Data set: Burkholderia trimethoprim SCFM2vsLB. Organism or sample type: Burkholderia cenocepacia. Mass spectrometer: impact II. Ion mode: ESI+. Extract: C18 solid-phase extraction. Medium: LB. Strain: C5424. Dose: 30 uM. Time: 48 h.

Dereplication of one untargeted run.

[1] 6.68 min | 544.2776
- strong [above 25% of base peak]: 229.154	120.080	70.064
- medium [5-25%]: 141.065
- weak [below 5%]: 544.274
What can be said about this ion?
Ion formula C27H38N5O7+; adduct and structure open.
Fragment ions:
  544.274 precursor
  229.154 C11H21N2O3+
  141.065 C6H9N2O2+
  120.080 C8H10N+
  70.064 C4H8N+

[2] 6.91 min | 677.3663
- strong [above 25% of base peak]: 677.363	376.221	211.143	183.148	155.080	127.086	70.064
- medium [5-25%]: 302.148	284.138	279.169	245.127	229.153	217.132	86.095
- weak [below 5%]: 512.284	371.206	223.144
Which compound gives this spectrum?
Likely formula C36H48N6O7 ([M+H]+, ion C36H49N6O7+).
Structure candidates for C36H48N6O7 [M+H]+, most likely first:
  CC(C)CC(NC(=O)C1CCCN1C(=O)C(Cc1ccccc1)NC(=O)C1CCCN1C(=O)CN)C(=O)NC(Cc1ccccc1)C(=O)O (in silico): 0.11
  CCC(C)C(NC(=O)C1CCCN1C(=O)C(Cc1ccccc1)NC(=O)C1CCCN1C(=O)CN)C(=O)NC(Cc1ccccc1)C(=O)O (in silico): 0.05
  other: 0.84
Fragment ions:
  677.363 precursor
  376.221 C20H30N3O4+
  302.148 C16H20N3O3+
  284.138 C16H18N3O2+
  279.169 C15H23N2O3+
  245.127 C14H17N2O2+
  229.153 C11H21N2O3+
  217.132 C13H17N2O+
  211.143 C11H19N2O2+
  183.148 C10H19N2O+
  155.080 C7H11N2O2+
  127.086 C6H11N2O+
  86.095 C5H12N+
  70.064 C4H8N+

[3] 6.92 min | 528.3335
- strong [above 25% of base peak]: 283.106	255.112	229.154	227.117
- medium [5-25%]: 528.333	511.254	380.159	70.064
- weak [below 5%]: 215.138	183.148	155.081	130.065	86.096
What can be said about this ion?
No annotation.

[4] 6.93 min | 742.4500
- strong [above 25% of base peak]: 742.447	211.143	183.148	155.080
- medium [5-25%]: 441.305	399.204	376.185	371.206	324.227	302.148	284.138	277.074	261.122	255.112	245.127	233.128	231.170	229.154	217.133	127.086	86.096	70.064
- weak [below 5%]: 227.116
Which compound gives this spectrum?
Likely formula C38H59N7O8 ([M+H]+, ion C38H60N7O8+). Class: Polypeptides.
Structure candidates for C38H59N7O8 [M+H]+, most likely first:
  CCC(C)C(NC(=O)C(NC(=O)C1CCCN1C(=O)C(Cc1ccccc1)NC(=O)C1CCCN1C(=O)CN)C(C)CC)C(=O)NC(C(=O)O)C(C)C: 0.48
  CCC(C)C(NC(=O)C1CCCN1C(=O)C(Cc1ccccc1)NC(=O)C1CCCN1C(=O)CN)C(=O)NC(CC(C)C)C(=O)NC(C(=O)O)C(C)C: 0.12
  other: 0.40
Fragment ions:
  742.447 precursor
  441.305 C22H41N4O5+
  399.204 C26H27N2O2+
  371.206 C20H27N4O3+
  324.227 C17H30N3O3+
  302.148 C16H20N3O3+
  284.138 C16H18N3O2+
  261.122 C14H17N2O3+
  255.112 C15H15N2O2+
  245.127 C14H17N2O2+
  233.128 C13H17N2O2+
  231.170 C11H23N2O3+
  229.154 C11H21N2O3+
  227.116 C14H15N2O+
  217.133 C13H17N2O+
  211.143 C11H19N2O2+
  183.148 C10H19N2O+
  155.080 C7H11N2O2+
  127.086 C6H11N2O+
  86.096 C5H12N+
  70.064 C4H8N+

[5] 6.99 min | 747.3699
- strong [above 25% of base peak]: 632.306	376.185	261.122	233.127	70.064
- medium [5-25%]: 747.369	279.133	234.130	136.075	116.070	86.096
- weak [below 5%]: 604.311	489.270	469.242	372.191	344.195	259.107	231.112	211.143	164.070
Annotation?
Likely formula C39H50N6O9 ([M+H]+, ion C39H51N6O9+).
Structure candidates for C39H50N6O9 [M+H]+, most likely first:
  CC(C)CC(NC(=O)C(Cc1ccccc1)NC(=O)C1CCC(=O)N1)C(=O)N1CCCC1C(=O)NC(Cc1ccc(O)cc1)C(=O)N1CCCC1C(=O)O (in silico): 0.18
  other: 0.82
Fragment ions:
  747.369 precursor
  632.306 C34H42N5O7+ (loss of C5H9NO2)
  376.185 C19H26N3O5+
  261.122 C14H17N2O3+
  233.127 C13H17N2O2+
  136.075 C8H10NO+
  116.070 C5H10NO2+
  86.096 C5H12N+
  70.064 C4H8N+

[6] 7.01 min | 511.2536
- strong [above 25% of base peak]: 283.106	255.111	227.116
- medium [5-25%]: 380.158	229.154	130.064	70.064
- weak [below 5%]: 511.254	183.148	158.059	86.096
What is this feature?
Likely formula C27H34N4O6 ([M+H]+, ion C27H35N4O6+).
Fragment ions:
  511.254 precursor
  380.158 C21H22N3O4+ (loss of C6H13NO2)
  283.106 C16H15N2O3+
  255.111 C15H15N2O2+
  229.154 C11H21N2O3+
  227.116 C14H15N2O+
  130.064 C9H8N+
  70.064 C4H8N+

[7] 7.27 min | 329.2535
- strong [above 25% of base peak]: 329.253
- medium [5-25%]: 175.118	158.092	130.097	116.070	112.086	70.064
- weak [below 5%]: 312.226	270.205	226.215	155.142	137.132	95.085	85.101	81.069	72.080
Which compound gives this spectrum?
Likely formula C16H32N4O3 ([M+H]+, ion C16H33N4O3+). Class: Carboxylic acids and derivatives.
Fragment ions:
  329.253 precursor
  312.226 C16H30N3O3+ (loss of NH3)
  270.205 C15H28NO3+ (loss of CH5N3)
  226.215 C14H28NO+ (loss of C2H5N3O2)
  175.118 C6H15N4O2+ (loss of C10H18O)
  158.092 C6H12N3O2+ (loss of C10H21NO)
  155.142 C10H19O+ (loss of C6H14N4O2)
  130.097 C5H12N3O+ (loss of C11H21NO2)
  116.070 C5H10NO2+
  112.086 C5H10N3+
  95.085 C7H11+
  85.101 C6H13+
  81.069 C6H9+
  72.080 C4H10N+
  70.064 C4H8N+

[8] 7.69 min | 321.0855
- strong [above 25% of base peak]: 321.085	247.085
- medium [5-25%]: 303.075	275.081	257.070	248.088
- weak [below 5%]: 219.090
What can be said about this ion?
Likely formula C18H12N2O4 ([M+H]+, ion C18H13N2O4+).
Fragment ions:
  321.085 precursor
  303.075 C18H11N2O3+ (loss of H2O)
  275.081 C17H11N2O2+ (loss of CH2O2)
  257.070 C17H9N2O+ (loss of CH2O2 + H2O)
  247.085 C16H11N2O+ (loss of C2H2O3)

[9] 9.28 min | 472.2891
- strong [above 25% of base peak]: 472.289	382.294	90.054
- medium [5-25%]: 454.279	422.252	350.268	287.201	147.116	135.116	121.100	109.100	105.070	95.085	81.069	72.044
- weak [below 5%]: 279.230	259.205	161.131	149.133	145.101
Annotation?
Likely formula C24H41NO8 ([M+H]+, ion C24H42NO8+).
Fragment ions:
  472.289 precursor
  454.279 C24H40NO7+ (loss of H2O)
  422.252 C23H36NO6+ (loss of CH6O2)
  382.294 C22H40NO4+ (loss of C2H2O4)
  350.268 C21H36NO3+ (loss of C3H6O5)
  161.131 C12H17+
  149.133 C11H17+
  147.116 C11H15+
  145.101 C11H13+
  135.116 C10H15+
  121.100 C9H13+
  109.100 C8H13+
  105.070 C8H9+
  95.085 C7H11+
  90.054 C3H8NO2+
  81.069 C6H9+
  72.044 C3H6NO+

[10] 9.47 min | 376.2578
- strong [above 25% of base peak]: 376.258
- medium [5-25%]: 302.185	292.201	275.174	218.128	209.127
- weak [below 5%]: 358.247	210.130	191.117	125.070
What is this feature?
Ion formula C21H34N3O3+; adduct and structure open. Class: Benzene and substituted derivatives.
Fragment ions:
  376.258 precursor
  302.185 C17H24N3O2+ (loss of C4H10O)
  292.201 C16H26N3O2+ (loss of C5H8O)
  275.174 C16H23N2O2+ (loss of C5H11NO)
  218.128 C12H16N3O+ (loss of C9H18O2)
  209.127 C11H17N2O2+ (loss of C10H17NO)
  191.117 C11H15N2O+ (loss of C10H19NO2)
  125.070 C6H9N2O+

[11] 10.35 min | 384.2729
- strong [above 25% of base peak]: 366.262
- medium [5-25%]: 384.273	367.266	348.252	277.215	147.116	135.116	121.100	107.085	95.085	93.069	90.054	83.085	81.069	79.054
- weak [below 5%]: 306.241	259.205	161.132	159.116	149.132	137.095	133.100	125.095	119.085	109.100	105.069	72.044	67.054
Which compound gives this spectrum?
Ion formula C21H38NO5+; adduct and structure open.
Fragment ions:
  384.273 precursor
  366.262 C21H36NO4+ (loss of H2O)
  348.252 C21H34NO3+ (loss of 2 H2O)
  277.215 C18H29O2+ (loss of C3H9NO3)
  147.116 C11H15+
  135.116 C10H15+
  121.100 C9H13+
  107.085 C8H11+
  95.085 C7H11+
  93.069 C7H9+
  90.054 C3H8NO2+
  83.085 C6H11+
  81.069 C6H9+
  79.054 C6H7+

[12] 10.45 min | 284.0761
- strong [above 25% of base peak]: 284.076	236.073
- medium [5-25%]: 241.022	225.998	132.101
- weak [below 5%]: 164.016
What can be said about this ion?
Likely formula C13H17NO2S2 ([M+H]+, ion C13H18NO2S2+).
Fragment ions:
  284.076 precursor
  241.022 C10H11NO2S2+•
  236.073 C12H14NO2S+ (loss of CH4S)
  225.998 C9H8NO2S2+ (loss of C4H10)
  164.016 C8H6NOS+ (loss of C5H12OS)
  132.101 C6H14NO2+ (loss of C7H4S2)

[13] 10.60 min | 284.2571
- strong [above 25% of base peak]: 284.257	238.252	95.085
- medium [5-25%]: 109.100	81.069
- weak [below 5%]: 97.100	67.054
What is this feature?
Likely formula C17H33NO2 ([M+H]+, ion C17H34NO2+).
Structure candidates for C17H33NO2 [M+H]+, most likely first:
  CCCCCCCCCCCC1CCCC(C(=O)O)N1 (in silico): 0.09
  CCCCCCC=CCCCCCCCC(N)C(=O)O (in silico): 0.08
  5-dodecylpyrrolidine-2-carboxylic acid, CCCCCCCCCCCCC1CCC(C(=O)O)N1: 0.08
  other: 0.75
Fragment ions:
  284.257 precursor
  238.252 C16H32N+ (loss of CH2O2)
  109.100 C8H13+ (loss of C9H21NO2)
  97.100 C7H13+ (loss of C10H21NO2)
  95.085 C7H11+ (loss of C10H23NO2)
  81.069 C6H9+

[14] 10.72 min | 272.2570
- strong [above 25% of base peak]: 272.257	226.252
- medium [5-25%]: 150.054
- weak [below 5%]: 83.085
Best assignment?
Ion formula C16H34NO2+; adduct and structure open.
Fragment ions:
  272.257 precursor
  226.252 C15H32N+ (loss of CH2O2)

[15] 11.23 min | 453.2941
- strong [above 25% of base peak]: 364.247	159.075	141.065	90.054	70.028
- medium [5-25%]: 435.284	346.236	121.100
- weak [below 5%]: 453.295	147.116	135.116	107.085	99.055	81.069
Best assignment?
Ion formula C24H41N2O6+; adduct and structure open.
Fragment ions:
  453.295 precursor
  435.284 C24H39N2O5+ (loss of H2O)
  364.247 C21H34NO4+ (loss of C3H7NO2)
  346.236 C21H32NO3+ (loss of C3H9NO3)
  159.075 C6H11N2O3+
  141.065 C6H9N2O2+
  135.116 C10H15+
  121.100 C9H13+
  90.054 C3H8NO2+
  70.028 C3H4NO+

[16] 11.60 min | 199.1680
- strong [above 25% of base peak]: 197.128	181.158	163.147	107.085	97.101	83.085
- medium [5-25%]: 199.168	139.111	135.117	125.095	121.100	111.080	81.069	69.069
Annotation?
Ion formula C12H23O2+; adduct and structure open. Class: Lactones.
Fragment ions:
  199.168 precursor
  181.158 C12H21O+ (loss of H2O)
  163.147 C12H19+ (loss of 2 H2O)
  139.111 C9H15O+ (loss of C3H8O)
  135.117 C10H15+ (loss of C2H8O2)
  125.095 C8H13O+ (loss of C4H10O)
  121.100 C9H13+ (loss of C3H10O2)
  111.080 C7H11O+ (loss of C5H12O)
  107.085 C8H11+ (loss of C4H12O2)
  97.101 C7H13+ (loss of C5H10O2)
  83.085 C6H11+ (loss of C6H12O2)
  81.069 C6H9+ (loss of C6H14O2)
  69.069 C5H9+ (loss of C7H14O2)

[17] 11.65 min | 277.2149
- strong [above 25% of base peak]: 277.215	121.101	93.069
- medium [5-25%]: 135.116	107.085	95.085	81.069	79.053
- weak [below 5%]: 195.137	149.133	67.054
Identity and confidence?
Ion formula C18H29O2+; adduct and structure open. Class: Fatty Acyls.
Fragment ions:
  277.215 precursor
  195.137 C12H19O2+ (loss of C6H10)
  149.133 C11H17+ (loss of C7H12O2)
  135.116 C10H15+ (loss of C8H14O2)
  121.101 C9H13+ (loss of C9H16O2)
  107.085 C8H11+ (loss of C10H18O2)
  95.085 C7H11+ (loss of C11H18O2)
  93.069 C7H9+ (loss of C11H20O2)
  81.069 C6H9+ (loss of C12H20O2)
  79.053 C6H7+ (loss of C12H22O2)
  67.054 C5H7+

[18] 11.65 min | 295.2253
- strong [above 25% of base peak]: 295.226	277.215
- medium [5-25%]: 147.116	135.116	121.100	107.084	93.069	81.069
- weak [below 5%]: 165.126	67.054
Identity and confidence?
Ion formula C18H31O3+; adduct and structure open.
Fragment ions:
  295.226 precursor
  277.215 C18H29O2+ (loss of H2O)
  165.126 C11H17O+ (loss of C7H14O2)
  147.116 C11H15+ (loss of C7H16O3)
  135.116 C10H15+ (loss of C8H16O3)
  121.100 C9H13+ (loss of C9H18O3)
  107.084 C8H11+ (loss of C10H20O3)
  93.069 C7H9+
  81.069 C6H9+

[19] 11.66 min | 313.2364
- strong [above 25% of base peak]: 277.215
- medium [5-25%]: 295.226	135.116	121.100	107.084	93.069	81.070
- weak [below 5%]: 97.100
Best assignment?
Likely formula C18H32O4 ([M+H]+, ion C18H33O4+).
Fragment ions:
  295.226 C18H31O3+ (loss of H2O)
  277.215 C18H29O2+ (loss of 2 H2O)
  135.116 C10H15+ (loss of C8H18O4)
  121.100 C9H13+ (loss of C9H20O4)
  107.084 C8H11+
  93.069 C7H9+
  81.070 C6H9+
